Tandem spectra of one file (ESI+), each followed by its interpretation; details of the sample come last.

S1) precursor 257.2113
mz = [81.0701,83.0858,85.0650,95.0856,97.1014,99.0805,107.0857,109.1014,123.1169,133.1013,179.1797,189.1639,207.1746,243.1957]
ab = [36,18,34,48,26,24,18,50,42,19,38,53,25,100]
annotation = ["C6H9+","C6H11+","C5H9O+","C7H11+","C7H13+","C6H11O+","C8H11+","C8H13+","C9H15+","C10H13+","C13H23+ (loss of C2H6O3)","C14H21+ (loss of CH8O3)","C14H23O+ (loss of CH6O2)","C14H27O3+ (loss of CH2)"]
Which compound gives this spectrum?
The ion is C15H29O3+. RT = 612 s

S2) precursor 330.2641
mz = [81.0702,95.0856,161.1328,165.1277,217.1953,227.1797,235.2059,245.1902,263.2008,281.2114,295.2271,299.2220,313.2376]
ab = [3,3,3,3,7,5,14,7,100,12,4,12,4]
annotation = ["","","","","C16H25+","C17H23+","C16H27O+ (loss of C2H9NO3)","C17H25O+ (loss of CH11NO3)","C17H27O2+ (loss of CH9NO2)","C17H29O3+ (loss of CH7NO)","C18H31O3+ (loss of H2O + NH3)","C17H31O4+ (loss of CH5N)","C18H33O4+ (loss of NH3)"]
What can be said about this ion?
The ion is C18H36NO4+. RT = 613 s

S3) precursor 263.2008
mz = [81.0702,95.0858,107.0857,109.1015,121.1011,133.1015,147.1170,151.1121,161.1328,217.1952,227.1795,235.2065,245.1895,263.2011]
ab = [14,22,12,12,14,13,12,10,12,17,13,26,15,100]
annotation = ["C6H9+","C7H11+","C8H11+","C8H13+","C9H13+","C10H13+","C11H15+","C10H15O+","C12H17+","C16H25+ (loss of CH2O2)","C17H23+ (loss of 2 H2O)","C16H27O+ (loss of CO)","C17H25O+ (loss of H2O)","C17H27O2+ precursor"]
Annotation?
The ion is C17H27O2+. Co-elutes with S2, which gives this ion as a fragment: possibly formed in the source. RT = 613 s

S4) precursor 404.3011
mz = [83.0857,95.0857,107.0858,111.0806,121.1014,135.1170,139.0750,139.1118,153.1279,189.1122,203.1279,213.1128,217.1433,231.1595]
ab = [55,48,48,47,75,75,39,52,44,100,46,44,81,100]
annotation = ["C6H11+","C7H11+","C8H11+","C7H11O+","C9H13+","C10H15+","C8H11O2+","C9H15O+","C10H17O+","C9H17O4+","C10H19O4+","C11H17O4+","C11H21O4+","C12H23O4+"]
What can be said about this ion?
C21H42NO6+; most likely C21H38O6 as [M+NH4]+. No structure assigned. RT = 611 s

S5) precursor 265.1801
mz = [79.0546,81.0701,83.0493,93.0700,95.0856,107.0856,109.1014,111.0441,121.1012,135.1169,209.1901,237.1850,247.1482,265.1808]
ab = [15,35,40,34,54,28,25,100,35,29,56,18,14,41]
annotation = ["C6H7+","C6H9+","C5H7O+","C7H9+","C7H11+","C8H11+","C8H13+","C6H7O2+","C9H13+","C10H15+","C14H25O+ (loss of C2O2)","C15H25O2+ (loss of CO)","","C16H25O3+ precursor"]
Identity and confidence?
The ion is C16H25O3+. RT = 610 s

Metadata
Source given for the study: environmental samples
Material: algae extract 5% in marine DOM
Extract: PPL solid-phase extraction
Method: laboratory 1
Data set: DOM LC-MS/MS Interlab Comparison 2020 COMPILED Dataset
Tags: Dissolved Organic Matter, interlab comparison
